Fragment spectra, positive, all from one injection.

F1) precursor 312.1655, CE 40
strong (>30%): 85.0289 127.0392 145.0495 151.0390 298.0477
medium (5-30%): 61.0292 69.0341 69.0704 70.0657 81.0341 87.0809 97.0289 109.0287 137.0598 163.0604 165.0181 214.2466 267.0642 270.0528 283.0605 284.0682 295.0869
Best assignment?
C12H26NO8+; most likely C12H22O8 as [M+NH4]+. No structure assigned. Eluted at 5.5 min.
Peak assignments: m/z 165.0181 C8H5O4+ | m/z 163.0604 C6H11O5+ | m/z 151.0390 C8H7O3+ | m/z 145.0495 C6H9O4+ | m/z 137.0598 C8H9O2+ | m/z 127.0392 C6H7O3+ | m/z 109.0287 C6H5O2+ | m/z 97.0289 C5H5O2+ | m/z 87.0809 C5H11O+ | m/z 85.0289 C4H5O2+ | m/z 81.0341 C5H5O+ | m/z 69.0704 C5H9+ | m/z 69.0341 C4H5O+ | m/z 61.0292 C2H5O2+

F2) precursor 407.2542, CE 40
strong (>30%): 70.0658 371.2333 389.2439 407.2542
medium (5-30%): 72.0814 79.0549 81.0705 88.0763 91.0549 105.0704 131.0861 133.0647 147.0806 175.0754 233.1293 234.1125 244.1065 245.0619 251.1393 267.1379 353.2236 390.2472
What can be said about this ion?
Best ion formula, uncertain: C22H35N2O5+. Eluted at 5.4 min.
Peak assignments: m/z 407.2542 C22H35N2O5+ (precursor) | m/z 389.2439 C22H33N2O4+ (loss of H2O) | m/z 371.2333 C22H31N2O3+ (loss of 2 H2O) | m/z 353.2236 C22H29N2O2+ (loss of 3 H2O) | m/z 251.1393 C13H19N2O3+ | m/z 234.1125 C13H16NO3+ | m/z 233.1293 C13H17N2O2+ | m/z 175.0754 C11H11O2+ | m/z 147.0806 C10H11O+ | m/z 133.0647 C9H9O+ | m/z 131.0861 C10H11+ | m/z 105.0704 C8H9+ | m/z 91.0549 C7H7+ | m/z 88.0763 C4H10NO+ | m/z 81.0705 C6H9+ | m/z 79.0549 C6H7+ | m/z 72.0814 C4H10N+ | m/z 70.0658 C4H8N+

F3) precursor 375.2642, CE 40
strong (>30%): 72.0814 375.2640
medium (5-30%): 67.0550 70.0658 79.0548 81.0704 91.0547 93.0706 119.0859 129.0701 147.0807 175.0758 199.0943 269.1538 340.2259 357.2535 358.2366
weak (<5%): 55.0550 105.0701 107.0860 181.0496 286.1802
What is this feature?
Composition C22H35N2O3+; not identified further. May be an in-source fragment. Eluted at 5.6 min.
Peak assignments: m/z 375.2640 C22H35N2O3+ (precursor) | m/z 357.2535 C22H33N2O2+ (loss of H2O) | m/z 286.1802 C18H24NO2+ (loss of C4H11NO) | m/z 175.0758 C11H11O2+ | m/z 147.0807 C10H11O+ | m/z 129.0701 C10H9+ | m/z 119.0859 C9H11+ | m/z 107.0860 C8H11+ | m/z 105.0701 C8H9+ | m/z 93.0706 C7H9+ | m/z 91.0547 C7H7+ | m/z 81.0704 C6H9+ | m/z 79.0548 C6H7+ | m/z 72.0814 C4H10N+ | m/z 70.0658 C4H8N+ | m/z 67.0550 C5H7+ | m/z 55.0550 C4H7+

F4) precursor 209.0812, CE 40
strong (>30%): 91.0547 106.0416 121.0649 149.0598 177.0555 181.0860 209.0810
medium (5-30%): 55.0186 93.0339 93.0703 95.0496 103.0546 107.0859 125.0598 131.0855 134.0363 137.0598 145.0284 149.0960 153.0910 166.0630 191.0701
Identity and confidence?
Composition C11H13O4+; not identified further. Eluted at 5.5 min.
Peak assignments: m/z 209.0810 C11H13O4+ (precursor) | m/z 191.0701 C11H11O3+ (loss of H2O) | m/z 181.0860 C10H13O3+ (loss of CO) | m/z 177.0555 C10H9O3+ (loss of CH4O) | m/z 166.0630 C9H10O3+• | m/z 153.0910 C9H13O2+ (loss of C2O2) | m/z 149.0598 C9H9O2+ (loss of C2H4O2) | m/z 145.0284 C9H5O2+ (loss of C2H8O2) | m/z 137.0598 C8H9O2+ (loss of C3H4O2) | m/z 134.0363 C8H6O2+• | m/z 131.0855 C10H11+ (loss of CH2O4) | m/z 125.0598 C7H9O2+ (loss of C4H4O2) | m/z 121.0649 C8H9O+ (loss of C3H4O3) | m/z 107.0859 C8H11+ | m/z 106.0416 C7H6O+• | m/z 103.0546 C8H7+ | m/z 95.0496 C6H7O+ | m/z 93.0703 C7H9+ | m/z 93.0339 C6H5O+ | m/z 91.0547 C7H7+ | m/z 55.0186 C3H3O+

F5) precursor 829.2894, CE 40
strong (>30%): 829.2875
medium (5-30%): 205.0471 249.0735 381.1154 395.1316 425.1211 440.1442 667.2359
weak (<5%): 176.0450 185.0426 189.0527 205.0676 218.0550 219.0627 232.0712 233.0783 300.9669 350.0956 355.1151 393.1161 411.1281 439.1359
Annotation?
C39H50NaO18+; most likely C39H50O18 as [M+Na]+. No structure assigned. Class: Lignan glycosides. Eluted at 5.5 min.
Peak assignments: m/z 829.2875 C39H50NaO18+ (precursor) | m/z 667.2359 C33H40NaO13+ | m/z 440.1442 C22H25NaO8+• | m/z 425.1211 C21H22NaO8+ | m/z 411.1281 C17H24NaO10+ | m/z 395.1316 C17H24NaO9+ | m/z 393.1161 C17H22NaO9+ | m/z 381.1154 C16H22NaO9+ | m/z 355.1151 C18H20NaO6+ | m/z 300.9669 C4H6NaO14+ | m/z 249.0735 C11H14NaO5+ | m/z 233.0783 C11H14NaO4+ | m/z 232.0712 C11H13NaO4+• | m/z 219.0627 C10H12NaO4+ | m/z 218.0550 C10H11NaO4+• | m/z 205.0471 C9H10NaO4+ | m/z 189.0527 C9H10NaO3+ | m/z 185.0426 C6H10NaO5+
Structure candidates for C39H50O18 [M+Na]+, most likely first: COc1cc(C2OCC3C(c4cc(OC)c(OC(CO)C(O)c5cc(OC)c(OC6OC(CO)C(O)C(O)C6O)c(OC)c5)c(OC)c4)OCC23)cc(OC)c1O 0.19 | COc1cc(C2OCC3C(c4cc(OC)c(OC(CO)C(O)c5ccc(OC)c(OC6OC(CO)C(O)C(O)C6O)c5OC)c(OC)c4)OCC23)cc(OC)c1O (in silico) 0.07 | none of these 0.74

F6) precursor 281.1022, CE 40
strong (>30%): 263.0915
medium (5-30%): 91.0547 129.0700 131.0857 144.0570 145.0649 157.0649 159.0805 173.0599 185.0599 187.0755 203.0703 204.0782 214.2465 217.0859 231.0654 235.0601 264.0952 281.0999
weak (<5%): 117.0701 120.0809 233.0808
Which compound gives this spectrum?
C14H17O6+; most likely C14H16O6 as [M+H]+. No structure assigned. Eluted at 5.4 min.
Peak assignments: m/z 281.0999 C14H17O6+ (precursor) | m/z 263.0915 C14H15O5+ (loss of H2O) | m/z 235.0601 C12H11O5+ (loss of C2H6O) | m/z 233.0808 C13H13O4+ (loss of CH4O2) | m/z 231.0654 C13H11O4+ (loss of CH6O2) | m/z 217.0859 C13H13O3+ (loss of CH2O2 + H2O) | m/z 204.0782 C12H12O3+• | m/z 203.0703 C12H11O3+ (loss of C2H6O3) | m/z 187.0755 C12H11O2+ (loss of C2H6O4) | m/z 185.0599 C12H9O2+ (loss of C2H8O4) | m/z 173.0599 C11H9O2+ | m/z 159.0805 C11H11O+ | m/z 157.0649 C11H9O+ | m/z 145.0649 C10H9O+ | m/z 131.0857 C10H11+ | m/z 129.0700 C10H9+ | m/z 117.0701 C9H9+ | m/z 91.0547 C7H7+

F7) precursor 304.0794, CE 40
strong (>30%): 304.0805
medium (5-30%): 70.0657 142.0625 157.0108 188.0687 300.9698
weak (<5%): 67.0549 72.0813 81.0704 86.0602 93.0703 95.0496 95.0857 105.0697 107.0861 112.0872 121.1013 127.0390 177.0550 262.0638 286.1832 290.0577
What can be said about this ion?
C13H15NNaO6+; most likely C13H15NO6 as [M+Na]+. No structure assigned. Class: Carboxylic acids and derivatives. Eluted at 5.6 min.
Peak assignments: m/z 304.0805 C13H15NNaO6+ (precursor) | m/z 188.0687 C9H11NNaO2+ | m/z 177.0550 C10H9O3+ | m/z 157.0108 C4H6NaO5+ | m/z 142.0625 C8H9NNa+ | m/z 127.0390 C6H7O3+ | m/z 121.1013 C9H13+ | m/z 107.0861 C8H11+ | m/z 105.0697 C8H9+ | m/z 95.0857 C7H11+ | m/z 95.0496 C6H7O+ | m/z 93.0703 C7H9+ | m/z 86.0602 C4H8NO+ | m/z 81.0704 C6H9+ | m/z 72.0813 C4H10N+ | m/z 70.0657 C4H8N+ | m/z 67.0549 C5H7+
Structure candidates for C13H15NO6 [M+Na]+, most likely first: O=C(O)CC(O)C(=O)NC(Cc1ccccc1)C(=O)O (in silico) 0.08 | O=C(CC(O)C(=O)O)NC(Cc1ccccc1)C(=O)O (in silico) 0.03 | none of these 0.89

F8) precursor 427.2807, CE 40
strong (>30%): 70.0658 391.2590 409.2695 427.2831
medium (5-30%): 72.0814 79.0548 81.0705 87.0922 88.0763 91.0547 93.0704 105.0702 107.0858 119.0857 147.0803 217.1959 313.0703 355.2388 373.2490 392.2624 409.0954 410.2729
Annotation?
C22H39N2O6+; most likely C22H38N2O6 as [M+H]+. No structure assigned. Eluted at 5.5 min.
Peak assignments: m/z 427.2831 C22H39N2O6+ (precursor) | m/z 409.2695 C22H37N2O5+ (loss of H2O) | m/z 391.2590 C22H35N2O4+ (loss of 2 H2O) | m/z 373.2490 C22H33N2O3+ (loss of 3 H2O) | m/z 355.2388 C22H31N2O2+ (loss of H8O4) | m/z 217.1959 C16H25+ | m/z 147.0803 C10H11O+ | m/z 119.0857 C9H11+ | m/z 107.0858 C8H11+ | m/z 105.0702 C8H9+ | m/z 93.0704 C7H9+ | m/z 91.0547 C7H7+ | m/z 88.0763 C4H10NO+ | m/z 87.0922 C4H11N2+ | m/z 81.0705 C6H9+ | m/z 79.0548 C6H7+ | m/z 72.0814 C4H10N+ | m/z 70.0658 C4H8N+

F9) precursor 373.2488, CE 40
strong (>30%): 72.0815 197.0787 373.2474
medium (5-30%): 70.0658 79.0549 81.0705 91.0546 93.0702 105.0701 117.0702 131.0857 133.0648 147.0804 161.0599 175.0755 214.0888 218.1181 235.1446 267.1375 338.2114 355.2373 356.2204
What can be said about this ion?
Composition C22H33N2O3+; not identified further. Eluted at 5.4 min.
Peak assignments: m/z 373.2474 C22H33N2O3+ (precursor) | m/z 338.2114 C22H28NO2+ (loss of H2O + NH3) | m/z 235.1446 C13H19N2O2+ | m/z 218.1181 C13H16NO2+ | m/z 175.0755 C11H11O2+ | m/z 161.0599 C10H9O2+ | m/z 147.0804 C10H11O+ | m/z 133.0648 C9H9O+ | m/z 131.0857 C10H11+ | m/z 117.0702 C9H9+ | m/z 105.0701 C8H9+ | m/z 93.0702 C7H9+ | m/z 91.0546 C7H7+ | m/z 81.0705 C6H9+ | m/z 79.0549 C6H7+ | m/z 72.0815 C4H10N+ | m/z 70.0658 C4H8N+

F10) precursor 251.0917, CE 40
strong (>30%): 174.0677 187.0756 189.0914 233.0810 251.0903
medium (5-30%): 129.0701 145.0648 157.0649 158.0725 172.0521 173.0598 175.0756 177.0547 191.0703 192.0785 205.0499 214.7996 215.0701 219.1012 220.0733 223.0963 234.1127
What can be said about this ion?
C13H15O5+; most likely C13H14O5 as [M+H]+. No structure assigned. Eluted at 5.4 min.
Peak assignments: m/z 251.0903 C13H15O5+ (precursor) | m/z 233.0810 C13H13O4+ (loss of H2O) | m/z 223.0963 C12H15O4+ (loss of CO) | m/z 215.0701 C13H11O3+ (loss of 2 H2O) | m/z 205.0499 C11H9O4+ (loss of C2H6O) | m/z 191.0703 C11H11O3+ (loss of C2H4O2) | m/z 189.0914 C12H13O2+ (loss of CH2O3) | m/z 187.0756 C12H11O2+ (loss of CH2O2 + H2O) | m/z 177.0547 C10H9O3+ (loss of C3H6O2) | m/z 175.0756 C11H11O2+ (loss of C2H4O3) | m/z 174.0677 C11H10O2+• | m/z 173.0598 C11H9O2+ (loss of C2H6O3) | m/z 157.0649 C11H9O+ (loss of C2H6O4) | m/z 145.0648 C10H9O+ | m/z 129.0701 C10H9+
Structure candidates for C13H14O5 [M+H]+, most likely first: Citrinin, CC1=C2C(=COC(C)C2C)C(=O)C(C(=O)O)=C1O 0.06 | Clearanol H, C=C1OC(=O)c2c(O)cc(OC)c(CO)c2C1C 0.04 | none of these 0.90

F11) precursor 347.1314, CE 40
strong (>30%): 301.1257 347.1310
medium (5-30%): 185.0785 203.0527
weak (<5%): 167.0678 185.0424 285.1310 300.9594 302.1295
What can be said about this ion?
C13H24NaO9+; most likely C13H24O9 as [M+Na]+. No structure assigned. Eluted at 5.4 min.
Peak assignments: m/z 347.1310 C13H24NaO9+ (precursor) | m/z 301.1257 C12H22NaO7+ (loss of CH2O2) | m/z 285.1310 C12H22NaO6+ (loss of CH2O3) | m/z 203.0527 C6H12NaO6+ | m/z 185.0785 C7H14NaO4+ | m/z 185.0424 C6H10NaO5+
Structure candidates for C13H24O9 [M+Na]+, most likely first: O=C(O)C(O)CCCCCOC1OC(CO)C(O)C(O)C1O (in silico) 0.11 | none of these 0.89

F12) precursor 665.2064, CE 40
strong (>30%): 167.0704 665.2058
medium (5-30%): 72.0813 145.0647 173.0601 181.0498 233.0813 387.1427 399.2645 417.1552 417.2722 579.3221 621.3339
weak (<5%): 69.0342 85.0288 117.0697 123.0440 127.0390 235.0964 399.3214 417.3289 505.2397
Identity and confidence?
Composition C31H37O16+; not identified further. Class: Lignan glycosides. Eluted at 5.6 min.
Peak assignments: m/z 665.2058 C31H37O16+ (precursor) | m/z 417.1552 C22H25O8+ | m/z 235.0964 C13H15O4+ | m/z 233.0813 C13H13O4+ | m/z 181.0498 C9H9O4+ | m/z 173.0601 C11H9O2+ | m/z 167.0704 C9H11O3+ | m/z 145.0647 C10H9O+ | m/z 127.0390 C6H7O3+ | m/z 123.0440 C7H7O2+ | m/z 117.0697 C9H9+ | m/z 85.0288 C4H5O2+ | m/z 69.0342 C4H5O+

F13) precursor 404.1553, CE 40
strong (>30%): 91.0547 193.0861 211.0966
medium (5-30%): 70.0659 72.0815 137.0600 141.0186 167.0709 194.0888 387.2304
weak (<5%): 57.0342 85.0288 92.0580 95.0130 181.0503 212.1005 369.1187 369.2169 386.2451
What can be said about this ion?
Composition C17H26NO10+; not identified further. Class: Organooxygen compounds. Eluted at 5.5 min.
Peak assignments: m/z 369.1187 C17H21O9+ (loss of H2O + NH3) | m/z 211.0966 C11H15O4+ | m/z 193.0861 C11H13O3+ | m/z 167.0709 C9H11O3+ | m/z 141.0186 C6H5O4+ | m/z 137.0600 C8H9O2+ | m/z 91.0547 C7H7+ | m/z 85.0288 C4H5O2+

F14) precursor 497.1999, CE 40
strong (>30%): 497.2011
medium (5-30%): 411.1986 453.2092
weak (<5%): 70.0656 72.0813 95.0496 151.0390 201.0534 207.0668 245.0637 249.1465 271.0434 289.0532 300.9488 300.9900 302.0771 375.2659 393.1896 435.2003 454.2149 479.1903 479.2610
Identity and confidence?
C22H34NaO11+; most likely C22H34O11 as [M+Na]+. No structure assigned. Eluted at 5.6 min.
Peak assignments: m/z 497.2011 C22H34NaO11+ (precursor) | m/z 479.1903 C22H32NaO10+ (loss of H2O) | m/z 453.2092 C21H34NaO9+ (loss of CO2) | m/z 435.2003 C21H32NaO8+ (loss of CH2O3) | m/z 411.1986 C19H32NaO8+ (loss of C3H2O3) | m/z 393.1896 C19H30NaO7+ | m/z 289.0532 C9H14NaO9+ | m/z 271.0434 C9H12NaO8+ | m/z 249.1465 C13H22NaO3+ | m/z 201.0534 C10H10NaO3+

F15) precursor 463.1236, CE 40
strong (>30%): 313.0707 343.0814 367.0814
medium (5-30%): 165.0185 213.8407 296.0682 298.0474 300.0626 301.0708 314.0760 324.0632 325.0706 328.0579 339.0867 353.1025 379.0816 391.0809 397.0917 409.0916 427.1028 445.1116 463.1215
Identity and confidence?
C22H22O11, seen as [M+H]+. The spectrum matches Isoscoparin, COc1cc(-c2cc(=O)c3c(O)c(C4OC(CO)C(O)C(O)C4O)c(O)cc3o2)ccc1O (MSI level 2). Belongs to Flavonoids. Eluted at 5.5 min.
Peak assignments: m/z 463.1215 C22H23O11+ (precursor) | m/z 427.1028 C22H19O9+ (loss of 2 H2O) | m/z 409.0916 C22H17O8+ (loss of 3 H2O) | m/z 397.0917 C21H17O8+ (loss of CH6O3) | m/z 391.0809 C22H15O7+ (loss of H8O4) | m/z 379.0816 C21H15O7+ (loss of CH8O4) | m/z 367.0814 C20H15O7+ (loss of C2H8O4) | m/z 353.1025 C20H17O6+ | m/z 343.0814 C18H15O7+ | m/z 339.0867 C19H15O6+ | m/z 328.0579 C17H12O7+• | m/z 325.0706 C18H13O6+ | m/z 313.0707 C17H13O6+ | m/z 301.0708 C16H13O6+ (*c1c(O)cc2oc(-c3ccc(O)c(OC)c3)cc(=O)c2c1O) | m/z 298.0474 C16H10O6+• | m/z 165.0185 C8H5O4+

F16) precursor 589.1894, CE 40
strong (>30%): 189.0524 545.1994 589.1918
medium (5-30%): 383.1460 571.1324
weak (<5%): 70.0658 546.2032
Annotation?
C27H34NaO13+; most likely C27H34O13 as [M+Na]+. No structure assigned. Eluted at 5.4 min.
Peak assignments: m/z 589.1918 C27H34NaO13+ (precursor) | m/z 545.1994 C26H34NaO11+ (loss of CO2) | m/z 189.0524 C9H10NaO3+

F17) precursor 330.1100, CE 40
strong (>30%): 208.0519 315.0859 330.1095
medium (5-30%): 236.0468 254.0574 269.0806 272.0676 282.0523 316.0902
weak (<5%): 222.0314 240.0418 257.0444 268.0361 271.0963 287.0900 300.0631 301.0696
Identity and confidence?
No confident match or formula. Eluted at 5.5 min.

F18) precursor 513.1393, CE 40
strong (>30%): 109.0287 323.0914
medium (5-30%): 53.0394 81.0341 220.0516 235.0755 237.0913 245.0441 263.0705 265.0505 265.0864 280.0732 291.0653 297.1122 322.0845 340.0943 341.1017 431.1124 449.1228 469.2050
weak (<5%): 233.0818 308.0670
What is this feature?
Best ion formula, uncertain: C26H25O11+. Eluted at 5.4 min.
Peak assignments: m/z 449.1228 C25H21O8+ (loss of CH2O2 + H2O) | m/z 431.1124 C25H19O7+ (loss of CH6O4) | m/z 341.1017 C19H17O6+ | m/z 340.0943 C19H16O6+• | m/z 323.0914 C19H15O5+ | m/z 297.1122 C18H17O4+ | m/z 291.0653 C18H11O4+ | m/z 265.0864 C17H13O3+ | m/z 265.0505 C16H9O4+ | m/z 263.0705 C17H11O3+ | m/z 237.0913 C16H13O2+ | m/z 235.0755 C16H11O2+ | m/z 233.0818 C13H13O4+ | m/z 109.0287 C6H5O2+ | m/z 81.0341 C5H5O+ | m/z 53.0394 C4H5+

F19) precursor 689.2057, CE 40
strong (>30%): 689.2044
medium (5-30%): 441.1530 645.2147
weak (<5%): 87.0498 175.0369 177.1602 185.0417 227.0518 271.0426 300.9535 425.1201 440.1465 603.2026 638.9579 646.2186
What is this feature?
C31H38NaO16+; most likely C31H38O16 as [M+Na]+. No structure assigned. Class: Lignan glycosides. Eluted at 5.5 min.
Peak assignments: m/z 689.2044 C31H38NaO16+ (precursor) | m/z 645.2147 C30H38NaO14+ (loss of CO2) | m/z 441.1530 C22H26NaO8+ | m/z 271.0426 C9H12NaO8+ | m/z 185.0417 C6H10NaO5+

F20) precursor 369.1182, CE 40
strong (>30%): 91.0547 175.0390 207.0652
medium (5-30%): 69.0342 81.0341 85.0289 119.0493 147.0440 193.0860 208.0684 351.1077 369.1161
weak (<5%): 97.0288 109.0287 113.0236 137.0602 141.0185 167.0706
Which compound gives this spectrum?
Composition C17H21O9+; not identified further. Class: Cinnamic acids and derivatives. Eluted at 5.5 min.
Peak assignments: m/z 369.1161 C17H21O9+ (precursor) | m/z 351.1077 C17H19O8+ (loss of H2O) | m/z 207.0652 C11H11O4+ | m/z 193.0860 C11H13O3+ | m/z 175.0390 C10H7O3+ | m/z 147.0440 C9H7O2+ | m/z 119.0493 C8H7O+ | m/z 91.0547 C7H7+ | m/z 85.0289 C4H5O2+ | m/z 81.0341 C5H5O+ | m/z 69.0342 C4H5O+

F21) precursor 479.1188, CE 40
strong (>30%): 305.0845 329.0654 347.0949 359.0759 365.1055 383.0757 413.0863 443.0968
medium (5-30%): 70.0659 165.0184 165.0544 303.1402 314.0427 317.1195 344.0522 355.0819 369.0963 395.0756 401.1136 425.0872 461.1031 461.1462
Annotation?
Composition C22H23O12+; not identified further. Class: Flavonoids. Eluted at 5.4 min.
Peak assignments: m/z 443.0968 C22H19O10+ (loss of 2 H2O) | m/z 425.0872 C22H17O9+ (loss of 3 H2O) | m/z 413.0863 C21H17O9+ (loss of CH6O3) | m/z 383.0757 C20H15O8+ (loss of C2H8O4) | m/z 359.0759 C18H15O8+ | m/z 355.0819 C19H15O7+ | m/z 329.0654 C17H13O7+ | m/z 314.0427 C16H10O7+• | m/z 165.0544 C9H9O3+ | m/z 165.0184 C8H5O4+

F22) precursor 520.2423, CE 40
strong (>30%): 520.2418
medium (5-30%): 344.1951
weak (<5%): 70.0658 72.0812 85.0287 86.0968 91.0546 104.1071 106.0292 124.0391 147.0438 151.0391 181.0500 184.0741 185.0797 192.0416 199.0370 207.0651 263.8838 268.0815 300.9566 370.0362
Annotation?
Di-feruloyl-spermidine, COc1cc(C=CC(=O)NCCCCNCCCNC(=O)C=Cc2ccc(O)c(OC)c2)ccc1O or a close isomer (C27H35N3O6, [M+Na]+). Class: Phenols. This ion alone may not settle the call. Eluted at 5.4 min.
Peak assignments: m/z 520.2418 C27H35N3NaO6+ (precursor) | m/z 344.1951 C17H27N3NaO3+ | m/z 268.0815 C12H14NO6+ | m/z 207.0651 C11H11O4+ | m/z 199.0370 C10H8NaO3+ | m/z 184.0741 C10H11NNaO+ | m/z 181.0500 C9H9O4+ | m/z 151.0391 C8H7O3+ | m/z 147.0438 C9H7O2+ | m/z 124.0391 C6H6NO2+ | m/z 106.0292 C6H4NO+ | m/z 104.1071 C5H14NO+ | m/z 91.0546 C7H7+ | m/z 86.0968 C5H12N+ | m/z 85.0287 C4H5O2+ | m/z 72.0812 C4H10N+ | m/z 70.0658 C4H8N+

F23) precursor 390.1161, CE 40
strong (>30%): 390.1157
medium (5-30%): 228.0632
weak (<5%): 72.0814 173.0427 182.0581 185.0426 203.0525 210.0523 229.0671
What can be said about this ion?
C17H21NNaO8+; most likely C17H21NO8 as [M+Na]+. No structure assigned. Class: Indoles and derivatives. Eluted at 5.5 min.
Peak assignments: m/z 390.1157 C17H21NNaO8+ (precursor) | m/z 228.0632 C11H11NNaO3+ | m/z 210.0523 C11H9NNaO2+ | m/z 203.0525 C6H12NaO6+ | m/z 185.0426 C6H10NaO5+ | m/z 182.0581 C10H9NNaO+
Structure candidates for C17H21NO8 [M+Na]+, most likely first: O=C(O)C(Cc1c[nH]c2ccccc12)OC1OC(CO)C(O)C(O)C1O (in silico) 0.17 | none of these 0.83

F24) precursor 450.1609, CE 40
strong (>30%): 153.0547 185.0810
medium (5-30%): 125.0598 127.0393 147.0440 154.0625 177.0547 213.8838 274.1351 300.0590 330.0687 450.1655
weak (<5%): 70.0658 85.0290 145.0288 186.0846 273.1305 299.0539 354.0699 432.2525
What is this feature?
Composition C18H28NO12+; not identified further. This ion alone may not settle the call. Eluted at 5.4 min.
Peak assignments: m/z 450.1655 C18H28NO12+ (precursor) | m/z 330.0687 C9H16NO12+ | m/z 185.0810 C9H13O4+ | m/z 177.0547 C10H9O3+ | m/z 154.0625 C8H10O3+• | m/z 153.0547 C8H9O3+ | m/z 147.0440 C9H7O2+ | m/z 127.0393 C6H7O3+ | m/z 125.0598 C7H9O2+ | m/z 85.0290 C4H5O2+

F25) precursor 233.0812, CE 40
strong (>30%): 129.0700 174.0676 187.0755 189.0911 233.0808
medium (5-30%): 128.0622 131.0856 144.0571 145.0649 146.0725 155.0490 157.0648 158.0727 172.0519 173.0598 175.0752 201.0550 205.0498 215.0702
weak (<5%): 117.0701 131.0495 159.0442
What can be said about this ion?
Composition C13H13O4+; not identified further. Eluted at 5.4 min.
Peak assignments: m/z 233.0808 C13H13O4+ (precursor) | m/z 215.0702 C13H11O3+ (loss of H2O) | m/z 205.0498 C11H9O4+ (loss of C2H4) | m/z 201.0550 C12H9O3+ (loss of CH4O) | m/z 189.0911 C12H13O2+ (loss of CO2) | m/z 187.0755 C12H11O2+ (loss of CH2O2) | m/z 175.0752 C11H11O2+ (loss of C2H2O2) | m/z 174.0676 C11H10O2+• | m/z 173.0598 C11H9O2+ (loss of C2H4O2) | m/z 172.0519 C11H8O2+• | m/z 159.0442 C10H7O2+ (loss of C3H6O2) | m/z 158.0727 C11H10O+• | m/z 157.0648 C11H9O+ (loss of C2H4O3) | m/z 155.0490 C11H7O+ (loss of C2H6O3) | m/z 145.0649 C10H9O+ (loss of C3H4O3) | m/z 131.0856 C10H11+ | m/z 131.0495 C9H7O+ | m/z 129.0700 C10H9+ | m/z 128.0622 C10H8+• | m/z 117.0701 C9H9+

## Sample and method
Source: Triticum aestivum
Instrument: Thermo Q Exactive HF-X Orbitrap
Material: grain
Method: positive polarity, C18
Extract: 80% methanol
Strain: Zhoumai 22
Sample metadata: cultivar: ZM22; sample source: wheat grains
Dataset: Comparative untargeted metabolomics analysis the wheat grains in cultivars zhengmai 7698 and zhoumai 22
